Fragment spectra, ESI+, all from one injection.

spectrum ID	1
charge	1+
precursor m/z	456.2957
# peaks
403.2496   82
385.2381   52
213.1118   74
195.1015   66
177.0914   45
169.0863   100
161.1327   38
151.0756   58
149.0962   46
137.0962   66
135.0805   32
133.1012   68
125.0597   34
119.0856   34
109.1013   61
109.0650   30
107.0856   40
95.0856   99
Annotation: Likely formula C24H38O7 ([M+NH4]+, ion C24H42NO7+). Confidence 0.98. RT 8.6 min.
Fragment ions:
- 95.0856 = C7H11+
- 107.0856 = C8H11+
- 109.0650 = C7H9O+
- 109.1013 = C8H13+
- 119.0856 = C9H11+
- 125.0597 = C7H9O2+
- 137.0962 = C9H13O+
- 149.0962 = C10H13O+
- 151.0756 = C9H11O2+
- 161.1327 = C12H17+
- 169.0863 = C9H13O3+
- 177.0914 = C11H13O2+
- 195.1015 = C11H15O3+
- 213.1118 = C11H17O4+
- 385.2381 = C24H33O4+ loss of H9NO3

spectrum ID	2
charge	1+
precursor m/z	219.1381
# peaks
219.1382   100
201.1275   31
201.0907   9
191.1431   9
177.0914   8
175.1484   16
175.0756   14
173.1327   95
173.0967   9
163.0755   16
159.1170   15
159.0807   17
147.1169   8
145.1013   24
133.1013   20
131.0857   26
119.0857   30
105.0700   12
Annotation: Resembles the [M+H-H2O]+ spectrum of parthenolide (C=C1C(=O)OC2C1CCC(C)=CCCC1(C)OC21, m/z 231.1380); the precursor differs by -C. 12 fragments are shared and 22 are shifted. Ion formula C14H19O2+. The scaffold is a hypothesis. RT 7.7 min.
Fragment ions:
- 105.0700 = C8H9+
- 119.0857 = C9H11+
- 131.0857 = C10H11+ loss of C4H8O2
- 147.1169 = C11H15+ loss of C3H4O2
- 159.0807 = C11H11O+ loss of C3H8O
- 163.0755 = C10H11O2+ loss of C4H8
- 173.0967 = C12H13O+ loss of C2H6O
- 173.1327 = C13H17+ loss of CH2O2
- 175.0756 = C11H11O2+ loss of C3H8
- 175.1484 = C13H19+ loss of CO2
- 177.0914 = C11H13O2+ loss of C3H6
- 191.1431 = C13H19O+ loss of CO
- 201.1275 = C14H17O+ loss of H2O
- 219.1382 = C14H19O2+ (precursor)

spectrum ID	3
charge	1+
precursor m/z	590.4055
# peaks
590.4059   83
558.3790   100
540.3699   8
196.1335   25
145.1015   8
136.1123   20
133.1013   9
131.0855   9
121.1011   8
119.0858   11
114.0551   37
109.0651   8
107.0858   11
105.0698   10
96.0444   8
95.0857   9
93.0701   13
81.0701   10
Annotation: The ion is C34H56NO7+. Confidence 0.98. RT 7.6 min.
Fragment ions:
- 81.0701 = C6H9+
- 93.0701 = C7H9+
- 95.0857 = C7H11+
- 96.0444 = C5H6NO+
- 105.0698 = C8H9+
- 107.0858 = C8H11+
- 109.0651 = C7H9O+
- 114.0551 = C5H8NO2+
- 119.0858 = C9H11+
- 131.0855 = C10H11+
- 136.1123 = C9H14N+
- 196.1335 = C11H18NO2+
- 540.3699 = C33H50NO5+ loss of CH6O2
- 558.3790 = C33H52NO6+ loss of CH4O
- 590.4059 = C34H56NO7+ (precursor)

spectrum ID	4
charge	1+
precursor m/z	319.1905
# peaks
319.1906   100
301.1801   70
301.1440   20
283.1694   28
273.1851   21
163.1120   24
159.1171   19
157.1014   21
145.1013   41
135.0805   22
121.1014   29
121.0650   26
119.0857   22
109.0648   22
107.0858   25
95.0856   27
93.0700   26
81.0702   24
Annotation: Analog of parthenolide (C=C1C(=O)OC2C1CCC(C)=CCCC1(C)OC21); mass difference +70.0419, +C4H6O. 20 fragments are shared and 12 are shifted. That gives C19H26O4 ([M+H]+). The link is tentative. RT 8.3 min.
Fragment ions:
- 81.0702 = C6H9+
- 93.0700 = C7H9+
- 95.0856 = C7H11+
- 107.0858 = C8H11+
- 109.0648 = C7H9O+
- 119.0857 = C9H11+
- 121.0650 = C8H9O+
- 157.1014 = C12H13+
- 163.1120 = C11H15O+
- 273.1851 = C18H25O2+ loss of CH2O2
- 283.1694 = C19H23O2+ loss of 2 H2O
- 301.1801 = C19H25O3+ loss of H2O
- 319.1906 = C19H27O4+ (precursor)

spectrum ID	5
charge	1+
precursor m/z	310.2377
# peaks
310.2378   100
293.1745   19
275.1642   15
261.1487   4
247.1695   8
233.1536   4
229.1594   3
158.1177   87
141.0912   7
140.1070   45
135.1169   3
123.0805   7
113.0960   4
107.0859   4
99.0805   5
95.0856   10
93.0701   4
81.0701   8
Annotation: The ion is C18H32NO3+. Confidence 0.96. RT 8.8 min.
Fragment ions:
- 81.0701 = C6H9+
- 93.0701 = C7H9+
- 95.0856 = C7H11+
- 99.0805 = C6H11O+
- 107.0859 = C8H11+
- 113.0960 = C7H13O+
- 123.0805 = C8H11O+
- 140.1070 = C8H14NO+
- 141.0912 = C8H13O2+
- 158.1177 = C8H16NO2+
- 229.1594 = C16H21O+ loss of C2H11NO2
- 233.1536 = C15H21O2+ loss of C3H11NO
- 247.1695 = C16H23O2+ loss of C2H9NO
- 310.2378 = C18H32NO3+ (precursor)

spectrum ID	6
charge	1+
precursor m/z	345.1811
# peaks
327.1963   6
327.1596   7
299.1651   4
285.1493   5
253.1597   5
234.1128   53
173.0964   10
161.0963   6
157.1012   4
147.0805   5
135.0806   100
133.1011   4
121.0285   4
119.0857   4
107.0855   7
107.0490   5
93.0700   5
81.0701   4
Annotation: The ion is C19H25N2O4+. Confidence 0.97. RT 8.0 min.
Fragment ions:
- 81.0701 = C6H9+
- 93.0700 = C7H9+
- 107.0490 = C7H7O+
- 107.0855 = C8H11+
- 119.0857 = C9H11+
- 121.0285 = C7H5O2+
- 147.0805 = C10H11O+
- 157.1012 = C12H13+
- 161.0963 = C11H13O+
- 173.0964 = C12H13O+
- 234.1128 = C13H16NO3+
- 253.1597 = C18H21O+ loss of CH4N2O3
- 285.1493 = C18H21O3+ loss of CH4N2O

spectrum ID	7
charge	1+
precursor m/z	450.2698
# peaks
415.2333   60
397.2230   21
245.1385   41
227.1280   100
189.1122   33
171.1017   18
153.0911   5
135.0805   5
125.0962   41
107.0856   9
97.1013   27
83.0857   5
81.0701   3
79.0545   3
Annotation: Ion formula probably C21H40NO9+. RT 7.8 min.
Fragment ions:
- 83.0857 = C6H11+
- 97.1013 = C7H13+
- 107.0856 = C8H11+
- 125.0962 = C8H13O+
- 153.0911 = C9H13O2+
- 171.1017 = C9H15O3+
- 189.1122 = C9H17O4+
- 227.1280 = C12H19O4+
- 245.1385 = C12H21O5+
- 397.2230 = C21H33O7+ loss of 2 H2O + NH3
- 415.2333 = C21H35O8+ loss of H2O + NH3

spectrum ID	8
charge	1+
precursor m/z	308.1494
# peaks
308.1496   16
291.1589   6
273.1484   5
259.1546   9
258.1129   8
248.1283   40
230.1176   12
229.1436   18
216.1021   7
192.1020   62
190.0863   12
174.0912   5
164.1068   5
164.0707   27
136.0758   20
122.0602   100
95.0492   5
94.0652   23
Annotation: The ion is C16H22NO5+. Confidence 1.00. RT 7.3 min.
Fragment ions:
- 94.0652 = C6H8N+
- 95.0492 = C6H7O+
- 122.0602 = C7H8NO+
- 136.0758 = C8H10NO+
- 164.0707 = C9H10NO2+
- 164.1068 = C10H14NO+
- 174.0912 = C11H12NO+
- 190.0863 = C11H12NO2+
- 192.1020 = C11H14NO2+
- 216.1021 = C13H14NO2+ loss of C3H8O3
- 230.1176 = C14H16NO2+ loss of C2H6O3
- 248.1283 = C14H18NO3+ loss of C2H4O2
- 258.1129 = C15H16NO3+ loss of CH6O2
- 308.1496 = C16H22NO5+ (precursor)

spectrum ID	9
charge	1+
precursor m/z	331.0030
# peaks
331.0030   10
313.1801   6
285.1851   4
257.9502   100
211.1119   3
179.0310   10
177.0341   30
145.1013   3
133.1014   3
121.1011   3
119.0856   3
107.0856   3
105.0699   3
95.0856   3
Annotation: Unknown. RT 8.6 min.

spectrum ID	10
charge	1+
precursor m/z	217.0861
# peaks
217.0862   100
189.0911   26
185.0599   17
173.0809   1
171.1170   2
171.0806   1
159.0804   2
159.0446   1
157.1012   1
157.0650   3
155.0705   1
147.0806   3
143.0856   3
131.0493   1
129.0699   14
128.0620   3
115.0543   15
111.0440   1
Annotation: The ion is C13H13O3+. Confidence 0.99. RT 7.1 min.
Fragment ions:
- 111.0440 = C6H7O2+
- 115.0543 = C9H7+
- 129.0699 = C10H9+ loss of C3H4O3
- 131.0493 = C9H7O+ loss of C4H6O2
- 143.0856 = C11H11+ loss of C2H2O3
- 147.0806 = C10H11O+ loss of C3H2O2
- 157.0650 = C11H9O+ loss of C2H4O2
- 159.0446 = C10H7O2+ loss of C3H6O
- 159.0804 = C11H11O+ loss of C2H2O2
- 171.0806 = C12H11O+ loss of CH2O2
- 185.0599 = C12H9O2+ loss of CH4O
- 189.0911 = C12H13O2+ loss of CO
- 217.0862 = C13H13O3+ (precursor)

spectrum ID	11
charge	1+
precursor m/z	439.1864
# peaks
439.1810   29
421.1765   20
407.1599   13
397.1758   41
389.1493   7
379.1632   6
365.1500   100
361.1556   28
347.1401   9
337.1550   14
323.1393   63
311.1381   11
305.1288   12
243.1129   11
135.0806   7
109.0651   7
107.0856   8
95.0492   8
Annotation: Likely formula C24H26N2O6 ([M+H]+, ion C24H27N2O6+). Confidence 0.90. RT 8.3 min.
Fragment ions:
- 95.0492 = C6H7O+
- 107.0856 = C8H11+
- 109.0651 = C7H9O+
- 243.1129 = C14H15N2O2+
- 305.1288 = C19H17N2O2+
- 323.1393 = C19H19N2O3+
- 337.1550 = C20H21N2O3+
- 347.1401 = C21H19N2O3+ loss of C3H8O3
- 361.1556 = C22H21N2O3+ loss of C2H6O3
- 365.1500 = C21H21N2O4+ loss of C3H6O2
- 389.1493 = C23H21N2O4+ loss of CH6O2
- 397.1758 = C22H25N2O5+ loss of C2H2O
- 407.1599 = C23H23N2O5+ loss of CH4O
- 421.1765 = C24H25N2O5+ loss of H2O

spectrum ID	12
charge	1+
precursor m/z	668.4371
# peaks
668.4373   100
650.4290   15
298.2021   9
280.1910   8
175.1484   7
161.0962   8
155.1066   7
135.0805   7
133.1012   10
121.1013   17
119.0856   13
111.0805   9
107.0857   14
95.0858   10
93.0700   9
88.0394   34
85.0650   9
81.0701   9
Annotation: The ion is C36H62NO10+. Confidence 0.99. RT 7.8 min.
Fragment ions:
- 81.0701 = C6H9+
- 85.0650 = C5H9O+
- 88.0394 = C3H6NO2+
- 93.0700 = C7H9+
- 95.0858 = C7H11+
- 107.0857 = C8H11+
- 111.0805 = C7H11O+
- 119.0856 = C9H11+
- 155.1066 = C9H15O2+
- 161.0962 = C11H13O+
- 175.1484 = C13H19+
- 280.1910 = C16H26NO3+
- 298.2021 = C16H28NO4+
- 668.4373 = C36H62NO10+ (precursor)

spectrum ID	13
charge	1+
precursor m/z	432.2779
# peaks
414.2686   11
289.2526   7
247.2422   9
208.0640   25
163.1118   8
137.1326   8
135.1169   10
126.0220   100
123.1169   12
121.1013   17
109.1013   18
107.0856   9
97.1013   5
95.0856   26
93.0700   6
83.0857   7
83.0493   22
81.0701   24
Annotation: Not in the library, but it fragments like FA 20:3 amide of taurine offset by +18.0106 = +H2O. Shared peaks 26, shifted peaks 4. Ion formula C22H42NO5S+. The link is tentative. RT 8.1 min.
Fragment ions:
- 81.0701 = C6H9+
- 93.0700 = C7H9+
- 95.0856 = C7H11+
- 107.0856 = C8H11+
- 109.1013 = C8H13+
- 123.1169 = C9H15+
- 126.0220 = C2H8NO3S+
- 135.1169 = C10H15+
- 137.1326 = C10H17+
- 163.1118 = C11H15O+
- 208.0640 = C7H14NO4S+
- 289.2526 = C20H33O+
- 414.2686 = C22H40NO4S+ loss of H2O

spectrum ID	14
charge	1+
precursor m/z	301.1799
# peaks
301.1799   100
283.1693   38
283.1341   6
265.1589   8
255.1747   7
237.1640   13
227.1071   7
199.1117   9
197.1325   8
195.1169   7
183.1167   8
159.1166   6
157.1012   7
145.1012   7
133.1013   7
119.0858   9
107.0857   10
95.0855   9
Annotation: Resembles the [M+H]+ spectrum of 3,8,12,16-tetramethyl-7,18-dioxatricyclo[13.3.0.06,8]octadeca-2,11,15-trien-17-one (CC1=CCCC2(C)OC2CCC(C)=CC2OC(=O)C(C)=C2CC1, m/z 317.2111); the precursor differs by -CH4. 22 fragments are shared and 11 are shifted. Ion C19H25O3+, neutral C19H24O3. Treat the relationship as a lead only. RT 9.0 min.
Fragment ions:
- 95.0855 = C7H11+
- 107.0857 = C8H11+
- 119.0858 = C9H11+
- 157.1012 = C12H13+
- 183.1167 = C14H15+
- 195.1169 = C15H15+
- 197.1325 = C15H17+
- 237.1640 = C18H21+ loss of CH2O2 + H2O
- 255.1747 = C18H23O+ loss of CH2O2
- 265.1589 = C19H21O+ loss of 2 H2O
- 283.1693 = C19H23O2+ loss of H2O
- 301.1799 = C19H25O3+ (precursor)

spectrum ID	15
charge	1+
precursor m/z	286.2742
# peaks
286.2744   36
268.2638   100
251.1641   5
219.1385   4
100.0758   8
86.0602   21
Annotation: Likely formula C17H35NO2 ([M+H]+, ion C17H36NO2+). Confidence 0.85. RT 8.8 min.
Fragment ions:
- 86.0602 = C4H8NO+
- 100.0758 = C5H10NO+
- 268.2638 = C17H34NO+ loss of H2O
- 286.2744 = C17H36NO2+ (precursor)

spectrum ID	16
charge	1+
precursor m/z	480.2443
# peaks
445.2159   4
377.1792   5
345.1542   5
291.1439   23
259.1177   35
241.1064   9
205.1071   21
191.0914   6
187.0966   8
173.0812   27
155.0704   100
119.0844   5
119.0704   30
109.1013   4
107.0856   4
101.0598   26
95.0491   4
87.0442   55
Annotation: Likely formula C21H34O11 ([M+NH4]+, ion C21H38NO11+). Likely class: Carboxylic acids and derivatives. Confidence 0.98. RT 8.4 min.
Fragment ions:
- 87.0442 = C4H7O2+
- 101.0598 = C5H9O2+
- 119.0704 = C5H11O3+
- 155.0704 = C8H11O3+
- 173.0812 = C8H13O4+
- 187.0966 = C9H15O4+
- 191.0914 = C8H15O5+
- 205.1071 = C9H17O5+
- 241.1064 = C12H17O5+
- 259.1177 = C12H19O6+
- 291.1439 = C13H23O7+
- 345.1542 = C16H25O8+
Possible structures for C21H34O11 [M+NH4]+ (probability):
- COC(=O)CC(C)OC(=O)CC(C)OC(=O)CC(C)OC(=O)CC(C)OC(=O)CC(C)O (in silico) (0.18)
- other (0.82)

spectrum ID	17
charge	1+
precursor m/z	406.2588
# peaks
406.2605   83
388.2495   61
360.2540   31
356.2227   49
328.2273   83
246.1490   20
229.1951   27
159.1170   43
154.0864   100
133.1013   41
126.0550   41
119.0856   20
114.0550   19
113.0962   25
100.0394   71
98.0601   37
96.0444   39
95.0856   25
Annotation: The ion is C23H36NO5+. Confidence 1.00. RT 8.3 min.
Fragment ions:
- 95.0856 = C7H11+
- 96.0444 = C5H6NO+
- 98.0601 = C5H8NO+
- 100.0394 = C4H6NO2+
- 113.0962 = C7H13O+
- 114.0550 = C5H8NO2+
- 119.0856 = C9H11+
- 126.0550 = C6H8NO2+
- 154.0864 = C8H12NO2+
- 229.1951 = C17H25+
- 246.1490 = C15H20NO2+
- 328.2273 = C21H30NO2+ loss of C2H6O3
- 356.2227 = C22H30NO3+ loss of CH6O2
- 360.2540 = C22H34NO3+ loss of CH2O2
- 388.2495 = C23H34NO4+ loss of H2O
- 406.2605 = C23H36NO5+ (precursor)

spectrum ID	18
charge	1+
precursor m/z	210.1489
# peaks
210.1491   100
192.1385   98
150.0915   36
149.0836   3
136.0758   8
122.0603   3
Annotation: Likely formula C12H19NO2 ([M+H]+, ion C12H20NO2+). Confidence 0.96. RT 7.3 min.
Fragment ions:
- 136.0758 = C8H10NO+ loss of C4H10O
- 150.0915 = C9H12NO+ loss of C3H8O
- 192.1385 = C12H18NO+ loss of H2O
- 210.1491 = C12H20NO2+ (precursor)

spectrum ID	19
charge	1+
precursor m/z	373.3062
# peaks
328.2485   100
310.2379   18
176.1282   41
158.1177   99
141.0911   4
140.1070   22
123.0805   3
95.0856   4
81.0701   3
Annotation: Ion formula probably C20H41N2O4+. Confidence 0.71. RT 8.8 min.
Fragment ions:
- 140.1070 = C8H14NO+
- 141.0911 = C8H13O2+
- 158.1177 = C8H16NO2+
- 176.1282 = C8H18NO3+
- 310.2379 = C18H32NO3+ loss of C2H9NO
- 328.2485 = C18H34NO4+ loss of C2H7N

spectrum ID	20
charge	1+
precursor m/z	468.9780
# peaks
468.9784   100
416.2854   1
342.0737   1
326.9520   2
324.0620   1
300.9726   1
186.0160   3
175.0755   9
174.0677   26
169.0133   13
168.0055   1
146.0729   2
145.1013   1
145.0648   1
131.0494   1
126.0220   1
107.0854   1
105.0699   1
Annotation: Unknown. RT 8.0 min.

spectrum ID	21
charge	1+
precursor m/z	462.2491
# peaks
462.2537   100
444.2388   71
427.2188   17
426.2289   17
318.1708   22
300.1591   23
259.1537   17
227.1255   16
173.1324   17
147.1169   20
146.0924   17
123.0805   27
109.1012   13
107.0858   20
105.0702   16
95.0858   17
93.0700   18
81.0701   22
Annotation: Unknown. RT 8.7 min.

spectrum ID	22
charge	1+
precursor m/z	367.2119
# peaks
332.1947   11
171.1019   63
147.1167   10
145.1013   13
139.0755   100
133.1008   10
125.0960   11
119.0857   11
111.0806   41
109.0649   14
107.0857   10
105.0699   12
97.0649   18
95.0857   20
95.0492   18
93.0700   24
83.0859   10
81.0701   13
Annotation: The ion is C20H31O6+. Confidence 1.00. RT 8.6 min.
Fragment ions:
- 81.0701 = C6H9+
- 83.0859 = C6H11+
- 93.0700 = C7H9+
- 95.0492 = C6H7O+
- 95.0857 = C7H11+
- 97.0649 = C6H9O+
- 105.0699 = C8H9+
- 107.0857 = C8H11+
- 109.0649 = C7H9O+
- 111.0806 = C7H11O+
- 119.0857 = C9H11+
- 125.0960 = C8H13O+
- 139.0755 = C8H11O2+
- 147.1167 = C11H15+
- 171.1019 = C9H15O3+

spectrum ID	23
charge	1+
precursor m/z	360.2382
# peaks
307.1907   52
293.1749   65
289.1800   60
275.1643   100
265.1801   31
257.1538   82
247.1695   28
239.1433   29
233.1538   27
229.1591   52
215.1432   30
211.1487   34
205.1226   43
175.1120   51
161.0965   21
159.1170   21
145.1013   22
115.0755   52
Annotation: Likely formula C18H30O6 ([M+NH4]+, ion C18H34NO6+). Confidence 0.96. RT 7.5 min.
Fragment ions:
- 115.0755 = C6H11O2+
- 161.0965 = C11H13O+
- 175.1120 = C12H15O+
- 211.1487 = C16H19+
- 215.1432 = C15H19O+
- 229.1591 = C16H21O+
- 233.1538 = C15H21O2+
- 247.1695 = C16H23O2+
- 257.1538 = C17H21O2+
- 265.1801 = C16H25O3+ loss of C2H9NO3
- 275.1643 = C17H23O3+ loss of CH11NO3
- 289.1800 = C18H25O3+ loss of H9NO3
- 293.1749 = C17H25O4+ loss of CH9NO2
- 307.1907 = C18H27O4+ loss of 2 H2O + NH3

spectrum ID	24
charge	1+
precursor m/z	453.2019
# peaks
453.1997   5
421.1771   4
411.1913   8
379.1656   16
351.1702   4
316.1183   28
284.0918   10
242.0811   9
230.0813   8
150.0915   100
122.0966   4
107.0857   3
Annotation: Likely formula C25H28N2O6 ([M+H]+, ion C25H29N2O6+). Confidence 0.70. RT 8.4 min.
Fragment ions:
- 150.0915 = C9H12NO+
- 230.0813 = C13H12NO3+
- 242.0811 = C14H12NO3+
- 284.0918 = C16H14NO4+
- 316.1183 = C17H18NO5+
- 379.1656 = C22H23N2O4+ loss of C3H6O2
- 411.1913 = C23H27N2O5+ loss of C2H2O
- 421.1771 = C24H25N2O5+ loss of CH4O
- 453.1997 = C25H29N2O6+ (precursor)

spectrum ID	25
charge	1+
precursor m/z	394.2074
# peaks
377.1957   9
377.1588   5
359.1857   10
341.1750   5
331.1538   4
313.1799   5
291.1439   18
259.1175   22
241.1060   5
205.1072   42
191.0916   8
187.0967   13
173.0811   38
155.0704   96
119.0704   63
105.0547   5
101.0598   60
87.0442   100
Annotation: Likely formula C17H28O9 ([M+NH4]+, ion C17H32NO9+). Likely class: Carboxylic acids and derivatives. Confidence 1.00. RT 7.4 min.
Fragment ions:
- 87.0442 = C4H7O2+
- 101.0598 = C5H9O2+
- 105.0547 = C4H9O3+
- 119.0704 = C5H11O3+
- 155.0704 = C8H11O3+
- 173.0811 = C8H13O4+
- 187.0967 = C9H15O4+
- 191.0916 = C8H15O5+
- 205.1072 = C9H17O5+
- 259.1175 = C12H19O6+
- 291.1439 = C13H23O7+

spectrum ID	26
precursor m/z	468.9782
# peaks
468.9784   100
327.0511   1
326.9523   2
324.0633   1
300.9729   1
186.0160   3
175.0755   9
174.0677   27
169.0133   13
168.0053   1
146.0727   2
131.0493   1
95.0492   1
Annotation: Unassigned. RT 8.2 min.

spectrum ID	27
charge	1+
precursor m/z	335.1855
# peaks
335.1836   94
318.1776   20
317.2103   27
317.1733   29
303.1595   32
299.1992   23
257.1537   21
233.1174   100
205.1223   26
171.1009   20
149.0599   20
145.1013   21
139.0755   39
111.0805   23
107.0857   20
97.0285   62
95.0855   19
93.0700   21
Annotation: No annotation. RT 8.6 min.

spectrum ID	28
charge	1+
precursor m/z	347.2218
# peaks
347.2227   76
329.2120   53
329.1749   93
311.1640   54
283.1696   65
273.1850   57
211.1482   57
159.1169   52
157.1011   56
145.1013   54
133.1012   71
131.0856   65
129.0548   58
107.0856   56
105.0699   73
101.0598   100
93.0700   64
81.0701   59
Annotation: The ion is C21H31O4+. Confidence 1.00. RT 7.2 min.
Fragment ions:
- 81.0701 = C6H9+
- 93.0700 = C7H9+
- 101.0598 = C5H9O2+
- 105.0699 = C8H9+
- 107.0856 = C8H11+
- 129.0548 = C6H9O3+
- 131.0856 = C10H11+
- 157.1011 = C12H13+
- 211.1482 = C16H19+
- 273.1850 = C18H25O2+ loss of C3H6O2
- 283.1696 = C19H23O2+ loss of C2H8O2
- 329.2120 = C21H29O3+ loss of H2O
- 347.2227 = C21H31O4+ (precursor)

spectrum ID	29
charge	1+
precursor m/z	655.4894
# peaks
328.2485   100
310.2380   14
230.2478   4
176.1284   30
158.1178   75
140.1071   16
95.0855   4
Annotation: The ion is C36H67N2O8+. Confidence 0.99. RT 8.8 min.
Fragment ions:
- 140.1071 = C8H14NO+
- 158.1178 = C8H16NO2+
- 176.1284 = C8H18NO3+
- 310.2380 = C18H32NO3+
- 328.2485 = C18H34NO4+

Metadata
Source given for the study: Ocean Environmental Samples
Mass spectrometer: Q Exactive
This injection: method: Q Exactive LC-MS
Data set: 220420 PlumesBlooms EnvMetabOrbi
MassIVE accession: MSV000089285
